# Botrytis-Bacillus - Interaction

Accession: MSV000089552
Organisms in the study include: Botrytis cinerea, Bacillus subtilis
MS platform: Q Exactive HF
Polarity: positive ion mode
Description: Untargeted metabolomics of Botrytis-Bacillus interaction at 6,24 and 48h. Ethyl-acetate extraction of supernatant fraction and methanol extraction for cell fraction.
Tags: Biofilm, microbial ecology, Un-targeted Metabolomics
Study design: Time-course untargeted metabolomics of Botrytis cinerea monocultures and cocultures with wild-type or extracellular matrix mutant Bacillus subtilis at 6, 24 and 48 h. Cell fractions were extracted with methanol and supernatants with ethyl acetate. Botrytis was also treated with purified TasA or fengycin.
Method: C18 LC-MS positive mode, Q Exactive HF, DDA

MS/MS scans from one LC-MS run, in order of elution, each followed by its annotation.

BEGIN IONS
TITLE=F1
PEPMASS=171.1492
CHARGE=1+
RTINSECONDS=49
89.0714 100 C3H9N2O+ (C6H10 lost)
72.0450 91 C3H6NO+ (C6H13N lost)
171.1490 89 C9H19N2O+ precursor
86.0969 49 C5H12N+ (C4H7NO lost)
83.0860 28 C6H11+ (C3H8N2O lost)
126.0913 21 C7H12NO+ (C2H7N lost)
114.0915 21 C6H12NO+ (C3H7N lost)
98.0964 12 C6H12N+ (C3H7NO lost)
69.0706 11 C5H9+
72.0813 10 C4H10N+ (C5H9NO lost)
55.0550 10 C4H7+
87.0555 6 C3H7N2O+ (C6H12 lost)
97.0648 6 C6H9O+ (C3H10N2 lost)
143.1178 6 C7H15N2O+ (C2H4 lost)
100.1122 5 C6H14N+ (C3H5NO lost)
107.0495 5
115.0505 4
144.0801 3
75.0558 3
70.0656 2
END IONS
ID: Ion C9H19N2O+, likely [M+H]+ of C9H18N2O; structure open.
Possible structures for C9H18N2O [M+H]+ (probability): 3-Cyclohexyl-1,1-dimethylurea, CN(C)C(=O)NC1CCCCC1, p=37%; not listed, p=63%

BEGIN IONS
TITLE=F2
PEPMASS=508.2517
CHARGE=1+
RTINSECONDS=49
110.0716 100 C5H8N3+
86.0969 22 C5H12N+
227.1142 22 C9H15N4O3+
508.2508 14 C22H34N7O7+ precursor
391.2113 13
220.9203 8
419.2026 8
70.0657 5 C4H8N+
209.1039 3
166.0617 3
156.0760 3
141.1018 3
83.0609 3
220.9680 2
93.0453 2
81.8677 2
418.8049 2
307.8215 2
END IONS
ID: Ion C22H34N7O7+, likely [M+H]+ of C22H33N7O7; structure open. Likely class: Polypeptides.
Possible structures for C22H33N7O7 [M+H]+ (probability): CCC(C)C(NC(=O)CNC(=O)C1CCC(=O)N1)C(=O)NC(Cc1cnc[nH]1)C(=O)NC(C)C(=O)O (in silico), p=21%; not listed, p=79%

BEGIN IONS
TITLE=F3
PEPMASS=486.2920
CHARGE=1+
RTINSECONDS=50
70.0657 100 C4H8N+
183.1495 48 C10H19N2O+
197.1283 29 C10H17N2O2+
169.1333 25 C9H17N2O+
86.0968 23 C5H12N+
211.1442 21 C11H19N2O2+
387.2232 19
72.0814 16 C4H10N+
159.0762 11 C6H11N2O3+
268.1646 10
486.2903 9 C22H40N5O7+ precursor
272.1595 6
310.2113 4
415.4440 3
300.1558 3
290.1694 3
197.1961 3
177.0870 3
177.0517 3
END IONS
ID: Ion C22H40N5O7+, likely [M+H]+ of C22H39N5O7; structure open. Likely class: Polypeptides.
Possible structures for C22H39N5O7 [M+H]+ (probability): CC(C)CC(NC(=O)C1CCCN1C(=O)C(N)C(C)C)C(=O)NCC(=O)NC(C(=O)O)C(C)O (in silico), p=12%; not listed, p=88%

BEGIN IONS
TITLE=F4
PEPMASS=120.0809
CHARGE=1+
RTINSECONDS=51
120.0810 100 C8H10N+ precursor
103.0545 47 C8H7+ (NH3 lost)
93.0703 12 C7H9+ (HCN lost)
114.9711 6
91.0546 6 C7H7+ (CH3N lost)
92.0580 5
78.9503 2
74.0608 2
95.0494 2
56.0501 1
79.0546 1
END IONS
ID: Composition C8H10N+; not identified further.

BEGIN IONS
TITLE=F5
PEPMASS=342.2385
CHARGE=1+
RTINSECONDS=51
70.0658 100 C4H8N+
229.1548 70 C11H21N2O3+
86.0970 28 C5H12N+
183.1496 8 C10H19N2O+
211.1445 4 C11H19N2O2+
91.0578 2
END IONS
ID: Neutral formula C17H31N3O4 ([M+H]+); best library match diprotin A, SMILES O=C(C(N)C(C)CC)N1CCCC1C(=O)NC(C(=O)O)C(C)CC. No standard was run, so an isomer is possible. Class: Organic acids and derivatives / Carboxylic acids and derivatives.

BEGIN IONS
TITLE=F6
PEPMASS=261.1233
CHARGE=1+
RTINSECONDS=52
70.0657 100 C4H8N+ pyrrolinium (proline/pyrrolidine immonium)
136.0757 95 C8H10NO+ tyrosine immonium
261.1231 45 C14H17N2O3+ precursor
107.0494 39 C7H7O+ hydroxybenzyl
98.0604 20 C5H8NO+
155.0814 20 C7H11N2O2+ (*C1N=C(O)C2CCCN2C1=O)
154.0736 10 C7H10N2O2+•
233.1284 8 C13H17N2O2+ (CO lost)
113.0711 6 C5H9N2O+
147.0439 5 C9H7O2+
188.1069 4 C12H14NO+ (C2H3NO2 lost)
119.0493 3 C8H7O+
END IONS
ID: cyclo(tyrosyl-prolyl), C14H16N2O3, [M+H]+, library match (level 2). SMILES O=C1C(Cc2ccc(O)cc2)N=C(O)C2CCCN12. Belongs to Organic acids and derivatives > Carboxylic acids and derivatives.

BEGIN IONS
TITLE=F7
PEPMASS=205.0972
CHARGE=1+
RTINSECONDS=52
188.0706 100 C11H10NO2+ (NH3 lost)
146.0601 97 C9H8NO+ (C2H5NO lost)
120.0810 64 C8H10N+ (C3H3NO2 lost)
132.0809 19 C9H10N+ (C2H3NO2 lost)
144.0809 18 C10H10N+ (CH3NO2 lost)
118.0654 13 C8H8N+ (C3H5NO2 lost)
159.0919 12 C10H11N2+ (CH2O2 lost)
205.0973 11 C11H13N2O2+ precursor
177.1025 9 C10H13N2O+ (CO lost)
170.0601 6 C11H8NO+ (H2O + NH3 lost)
131.0494 6 C9H7O+ (C2H6N2O lost)
91.0548 5 C7H7+
160.0757 4 C10H10NO+ (CH3NO lost)
114.0427 4
148.0756 3
130.0658 3
103.0545 2
74.0242 2
END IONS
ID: Composition C11H13N2O2+; not identified further.
Possible structures for C11H12N2O2 [M+H]+ (probability): O=C1CNC(=O)C(Cc2ccccc2)N1, p=25%; not listed, p=75%

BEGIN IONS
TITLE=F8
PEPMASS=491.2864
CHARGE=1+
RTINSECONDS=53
70.0657 100 C4H8N+
279.1337 43 C14H19N2O4+
86.0969 16 C5H12N+
218.2186 12
218.2460 10
72.0812 9 C4H10N+
185.1644 5 C10H21N2O+
229.1553 3
61.9417 2
303.3376 2
128.0652 2
END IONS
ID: Ion C25H39N4O6+, likely [M+H]+ of C25H38N4O6; structure open.
Possible structures for C25H38N4O6 [M+H]+ (probability): CC(C)CC(NC(=O)C(N)C(C)C)C(=O)N1CCCC1C(=O)NC(Cc1ccc(O)cc1)C(=O)O (in silico), p=7%; CCC(C)C(NC(=O)C(N)C(C)C)C(=O)N1CCCC1C(=O)NC(Cc1ccc(O)cc1)C(=O)O (in silico), p=5%; not listed, p=88%

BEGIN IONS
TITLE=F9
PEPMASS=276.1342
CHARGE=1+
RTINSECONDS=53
120.0810 100 C8H10N+
231.1128 39 C13H15N2O2+ (CH3NO lost)
84.0449 26 C4H6NO+
259.1077 22 C14H15N2O3+ (NH3 lost)
186.0913 11 C12H12NO+ (C2H6N2O2 lost)
END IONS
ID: Composition C14H18N3O3+; not identified further. Likely class: Carboxylic acids and derivatives.
Possible structures for C14H17N3O3 [M+H]+ (probability): Cyclo(S-Phe-S-Gln), NC(=O)CCC1NC(=O)C(Cc2ccccc2)NC1=O, p=30%; not listed, p=70%

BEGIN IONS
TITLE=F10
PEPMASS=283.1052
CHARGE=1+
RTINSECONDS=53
89.0602 100
268.9731 56
133.0862 22
91.0578 18
283.1049 15 C14H16N2NaO3+ precursor
73.0475 8
177.1122 6
70.0658 5 C4H8N+
107.0706 5 C4H11O3+
266.9975 5
93.0550 4
86.0968 4
72.0814 4
278.7885 3
97.1201 3
END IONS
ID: cyclo(tyrosyl-prolyl), O=C1NC(Cc2ccc(O)cc2)C(=O)N2CCCC12 or a close isomer (C14H16N2O3, [M+Na]+). Likely class: Carboxylic acids and derivatives. Another ion of the same compound would help confirm this.

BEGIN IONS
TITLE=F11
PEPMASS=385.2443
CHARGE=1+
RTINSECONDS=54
70.0657 100 C4H8N+
215.1389 68 C10H19N2O3+
155.0815 22 C7H11N2O2+
127.0867 22 C6H11N2O+
86.0969 16 C5H12N+
272.1605 12 C12H22N3O4+
169.1336 6 C9H17N2O+
171.1129 3
143.1180 2
END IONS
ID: Ion C18H33N4O5+, likely [M+H]+ of C18H32N4O5; structure open. Likely class: Polypeptides.
Possible structures for C18H32N4O5 [M+H]+ (probability): CC(C)CC(N)C(=O)NCC(=O)N1CCCC1C(=O)NC(C(=O)O)C(C)C (in silico), p=11%; CCC(C)C(N)C(=O)NCC(=O)N1CCCC1C(=O)NC(C(=O)O)C(C)C (in silico), p=9%; not listed, p=80%

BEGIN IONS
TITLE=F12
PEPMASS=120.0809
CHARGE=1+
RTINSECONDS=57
120.0809 100 C8H10N+ precursor
103.0546 56 C8H7+ (NH3 lost)
114.9711 15
93.0703 15 C7H9+ (HCN lost)
92.0580 13
91.0546 8 C7H7+ (CH3N lost)
78.9502 5
56.0499 2 C3H6N+ (C5H4 lost)
END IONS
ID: Composition C8H10N+; not identified further.

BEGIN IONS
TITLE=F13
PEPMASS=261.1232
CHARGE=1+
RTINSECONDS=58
70.0657 100 C4H8N+ pyrrolinium (proline/pyrrolidine immonium)
136.0757 97 C8H10NO+ tyrosine immonium
261.1232 45 C14H17N2O3+ precursor
107.0494 39 C7H7O+ hydroxybenzyl
155.0815 20 C7H11N2O2+ (*C1N=C(O)C2CCCN2C1=O)
98.0604 19 C5H8NO+
154.0737 11 C7H10N2O2+•
233.1284 8 C13H17N2O2+ (CO lost)
147.0440 6 C9H7O2+
113.0712 5 C5H9N2O+
188.1071 4 C12H14NO+ (C2H3NO2 lost)
119.0494 3 C8H7O+
END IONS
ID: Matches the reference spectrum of cyclo(tyrosyl-prolyl). Formula C14H16N2O3, ion [M+H]+, structure O=C1C(Cc2ccc(O)cc2)N=C(O)C2CCCN12. Compound class: Carboxylic acids and derivatives.

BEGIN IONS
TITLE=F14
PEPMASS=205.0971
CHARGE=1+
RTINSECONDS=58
120.0809 100 C8H10N+ (C3H3NO2 lost)
146.0601 80 C9H8NO+ (C2H5NO lost)
188.0706 79 C11H10NO2+ (NH3 lost)
132.0808 24 C9H10N+ (C2H3NO2 lost)
144.0809 15 C10H10N+ (CH3NO2 lost)
205.0977 14 C11H13N2O2+ precursor
177.1026 11 C10H13N2O+ (CO lost)
159.0908 10
118.0653 10 C8H8N+ (C3H5NO2 lost)
131.0496 10 C9H7O+ (C2H6N2O lost)
114.0427 8
91.0544 7 C7H7+
160.0754 6 C10H10NO+ (CH3NO lost)
148.0756 5 C9H10NO+ (C2H3NO lost)
170.0599 5 C11H8NO+ (H2O + NH3 lost)
103.0543 3
139.9821 2
82.0291 2
180.0123 2
END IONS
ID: Composition C11H13N2O2+; not identified further. Likely class: Carboxylic acids and derivatives.
Possible structures for C11H12N2O2 [M+H]+ (probability): O=C1CNC(=O)C(Cc2ccccc2)N1, p=25%; not listed, p=75%

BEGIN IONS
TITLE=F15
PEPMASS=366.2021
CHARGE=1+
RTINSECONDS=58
86.0969 100 C5H12N+
166.0862 37 C9H12NO2+
120.0808 29 C8H10N+
173.1284 27 C8H17N2O2+
253.1174 22
110.0719 21 C5H8N3+
201.1231 14 C9H17N2O3+
220.7799 12
220.7534 11
60.0451 11 C2H6NO+
70.0656 9 C4H8N+
207.1131 9 C11H15N2O2+
251.1496 7
166.0605 6 C7H8N3O2+
156.0767 5 C6H10N3O2+
155.1181 5 C8H15N2O+
222.7441 5
END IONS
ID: Ion C18H28N3O5+, likely [M+H]+ of C18H27N3O5; structure open. Likely class: Polypeptides.
Possible structures for C18H27N3O5 [M+H]+ (probability): Ile-Ser-Phe, CCC(C)C(N)C(=O)NC(CO)C(=O)NC(Cc1ccccc1)C(=O)O, p=50%; Leu-Ser-Phe, CC(C)CC(N)C(=O)NC(CO)C(=O)NC(Cc1ccccc1)C(=O)O, p=12%; not listed, p=38%

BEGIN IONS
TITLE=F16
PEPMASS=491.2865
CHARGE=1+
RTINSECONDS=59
70.0657 100 C4H8N+
279.1333 41
86.0968 14 C5H12N+
72.0815 8 C4H10N+
263.1387 6 C14H19N2O3+
185.1644 4 C10H21N2O+
54.9936 3
69.8869 3
END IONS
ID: Ion C25H39N4O6+, likely [M+H]+ of C25H38N4O6; structure open.

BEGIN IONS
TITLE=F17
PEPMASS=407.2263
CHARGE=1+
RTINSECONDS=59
308.1580 100 C13H23N3NaO4+ (C5H9NO lost)
407.2270 80 C18H32N4NaO5+ precursor
211.1054 29 C8H16N2NaO3+
129.1025 9 C6H13N2O+
220.8996 8
84.0811 7 C5H10N+
220.8734 6
86.0967 6 C5H12N+
138.0526 5 C5H9NNaO2+
308.1987 5
70.0657 4
323.1957 3
195.0741 3
79.9362 3
213.8260 2
286.2309 2
END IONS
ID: Ion C18H32N4NaO5+, likely [M+Na]+ of C18H32N4O5; structure open. Likely class: Polypeptides.
Possible structures for C18H32N4O5 [M+Na]+ (probability): CCC(C)C(N)C(=O)NCC(=O)N1CCCC1C(=O)NC(C(=O)O)C(C)C (in silico), p=12%; CC(C)CC(N)C(=O)NCC(=O)N1CCCC1C(=O)NC(C(=O)O)C(C)C (in silico), p=12%; not listed, p=76%

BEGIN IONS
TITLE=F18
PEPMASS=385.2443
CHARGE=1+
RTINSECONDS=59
70.0657 100 C4H8N+
215.1389 79 C10H19N2O3+
155.0815 24 C7H11N2O2+
127.0867 23 C6H11N2O+
86.0969 16 C5H12N+
272.1603 15 C12H22N3O4+
169.1335 7 C9H17N2O+
171.1129 3
143.1179 3
END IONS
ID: Ion C18H33N4O5+, likely [M+H]+ of C18H32N4O5; structure open. Likely class: Polypeptides.
Possible structures for C18H32N4O5 [M+H]+ (probability): CC(C)CC(N)C(=O)NCC(=O)N1CCCC1C(=O)NC(C(=O)O)C(C)C (in silico), p=11%; CCC(C)C(N)C(=O)NCC(=O)N1CCCC1C(=O)NC(C(=O)O)C(C)C (in silico), p=9%; not listed, p=80%

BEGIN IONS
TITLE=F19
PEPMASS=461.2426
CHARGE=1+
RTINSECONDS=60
70.0657 100 C4H8N+
229.1546 71 C11H21N2O3+
157.0973 24 C7H13N2O2+
205.1002 12 C8H17N2O2S+
110.0715 5 C5H8N3+
101.0712 5 C4H9N2O+
221.7956 5
221.8205 4
74.0604 3
86.0967 3
385.3227 2
73.0619 2
END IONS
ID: Composition C20H37N4O6S+; not identified further. Likely class: Carboxylic acids and derivatives.

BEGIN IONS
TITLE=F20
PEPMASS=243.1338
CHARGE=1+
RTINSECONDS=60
86.0969 100 C5H12N+
84.0449 62 C4H6NO+
197.1283 41 C10H17N2O2+ (CH2O2 lost)
129.0660 20 C5H9N2O2+
132.1022 15 C6H14NO2+
217.7523 12
217.7796 7
225.1235 6 C11H17N2O3+ (H2O lost)
69.0705 4 C5H9+
169.1335 3
141.0663 3
END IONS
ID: Ion C11H19N2O4+, likely [M+H]+ of C11H18N2O4; structure open. Likely class: Carboxylic acids and derivatives.
Possible structures for C11H18N2O4 [M+H]+ (probability): 3-(5-butan-2-yl-3,6-dioxopiperazin-2-yl)propanoic acid, CCC(C)C1NC(=O)C(CCC(=O)O)NC1=O, p=7%; PyroglutamylIsoleucine, CCC(C)C(NC(=O)C1CCC(=O)N1)C(=O)O, p=6%; Pyroglutamylleucine, CC(C)CC(NC(=O)C1CCC(=O)N1)C(=O)O, p=5%; not listed, p=82%

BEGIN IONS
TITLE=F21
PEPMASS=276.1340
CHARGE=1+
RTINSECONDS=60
120.0810 100 C8H10N+
231.1128 36 C13H15N2O2+ (CH3NO lost)
259.1082 23 C14H15N2O3+ (NH3 lost)
84.0450 23 C4H6NO+
186.0912 11 C12H12NO+ (C2H6N2O2 lost)
86.0969 8 C5H12N+
70.0656 6 C4H8N+
91.0550 5 C7H7+
84.0813 4 C5H10N+
130.0644 3
221.9030 3
51.9397 3
148.9305 3
53.9242 2
END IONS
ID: Composition C14H18N3O3+; not identified further. Likely class: Carboxylic acids and derivatives.
Possible structures for C14H17N3O3 [M+H]+ (probability): Cyclo(S-Phe-S-Gln), NC(=O)CCC1NC(=O)C(Cc2ccccc2)NC1=O, p=30%; not listed, p=70%

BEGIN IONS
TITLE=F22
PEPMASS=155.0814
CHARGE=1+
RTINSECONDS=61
113.0712 100 C5H9N2O+ (C2H2O lost)
155.0816 70 C7H11N2O2+ precursor
114.0554 30 C5H8NO2+ (C2H3N lost)
55.9351 25
128.9505 13
146.9608 13
131.9825 10
127.0867 10 C6H11N2O+ (CO lost)
82.0655 9 C5H8N+ (C2H3NO2 lost)
70.0656 9 C4H8N+ (C3H3NO2 lost)
113.9640 7
51.9406 7
90.9477 6
72.9377 6
116.9660 5
130.9818 5
68.0500 4 C4H6N+ (C3H5NO2 lost)
96.0445 4 C5H6NO+ (C2H5NO lost)
103.9561 4
67.9352 4
128.9601 4
110.0599 4
END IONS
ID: Composition C7H11N2O2+; not identified further. Another ion of the same compound would help confirm this.

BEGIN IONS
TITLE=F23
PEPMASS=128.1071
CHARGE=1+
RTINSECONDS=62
128.1071 100 C7H14NO+ precursor
72.0814 16 C4H10N+ (C3H4O lost)
58.0293 13 C2H4NO+ (C5H10 lost)
82.0655 12 C5H8N+ (C2H6O lost)
111.0918 11
70.0656 11 C4H8N+ (C3H6O lost)
83.0858 9 C6H11+ (CH3NO lost)
69.0704 8 C5H9+ (C2H5NO lost)
86.0970 6 C5H12N+ (C2H2O lost)
60.0450 5 C2H6NO+ (C5H8 lost)
55.0550 5 C4H7+ (C3H7NO lost)
100.0759 4 C5H10NO+ (C2H4 lost)
84.0811 4 C5H10N+ (C2H4O lost)
56.9570 3
END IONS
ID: Composition C7H14NO+; not identified further.

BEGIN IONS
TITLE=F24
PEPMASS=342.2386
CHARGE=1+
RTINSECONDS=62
70.0657 100 C4H8N+
229.1546 84 C11H21N2O3+
86.0969 26 C5H12N+
183.1489 11 C10H19N2O+
211.1435 5 C11H19N2O2+
342.2377 2 C17H32N3O4+ precursor
END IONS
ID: Neutral formula C17H31N3O4 ([M+H]+); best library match diprotin A, SMILES CCC(C)C(N)C(=O)N1CCCC1C(=O)NC(C(=O)O)C(C)CC. Stereochemistry is not determined. Compound class: Organic acids and derivatives / Carboxylic acids and derivatives.

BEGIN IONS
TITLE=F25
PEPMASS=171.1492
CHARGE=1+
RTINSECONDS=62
89.0714 100 C3H9N2O+ (C6H10 lost)
72.0450 87 C3H6NO+ (C6H13N lost)
171.1492 84 C9H19N2O+ precursor
83.0860 23 C6H11+ (C3H8N2O lost)
55.0549 12 C4H7+
100.1124 10 C6H14N+ (C3H5NO lost)
72.0814 7 C4H10N+ (C5H9NO lost)
86.0968 6 C5H12N+ (C4H7NO lost)
107.0494 6
56.9654 5
146.0544 4
126.0916 3
144.0806 3
143.1178 3
70.0659 3
114.0922 2
160.0608 2
148.9777 2
END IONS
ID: Ion C9H19N2O+, likely [M+H]+ of C9H18N2O; structure open.
Possible structures for C9H18N2O [M+H]+ (probability): 3-Cyclohexyl-1,1-dimethylurea, CN(C)C(=O)NC1CCCCC1, p=37%; not listed, p=63%
